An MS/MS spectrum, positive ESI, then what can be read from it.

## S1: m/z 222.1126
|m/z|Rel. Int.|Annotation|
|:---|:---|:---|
|222.1123|999|precursor|
|148.0758|356|C9H10NO+|
|176.1068|163|C11H14NO+|
|121.0647|154|C8H9O+|
|138.0550|148|C7H8NO2+|
|194.1169|139||
|204.0660|120||
|204.1016|112|C12H14NO2+|
|148.1124|90|C10H14N+|
|110.0601|86|C6H8NO+|
|69.0702|74|C5H9+|
|176.0703|71|C10H10NO2+|
|91.0577|69||
|166.0858|65|C9H12NO2+|
|82.0657|63|C5H8N+|
|162.0905|59||
|149.0835|44|C9H11NO+•|
|92.0572|41||
|94.0653|40|C6H8N+|
|120.0812|40|C8H10N+|
|164.1076|38|C10H14NO+|
|108.0808|35|C7H10N+|
|152.0707|31|C8H10NO2+|
|57.0707|27|C4H9+|
|180.0634|26||
|122.0965|26|C8H12N+|
|204.0281|25||
|95.1135|24||
|91.0736|24||
Call: Ion formula C12H16NO3+; adduct and structure open. Retention time: 172 s.

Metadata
Listed for the study as a whole: Botrytis cinerea, Bacillus subtilis
MS platform: Q Exactive HF
Sample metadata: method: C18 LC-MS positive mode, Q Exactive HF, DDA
Title: Botrytis-Bacillus - Interaction
Keywords: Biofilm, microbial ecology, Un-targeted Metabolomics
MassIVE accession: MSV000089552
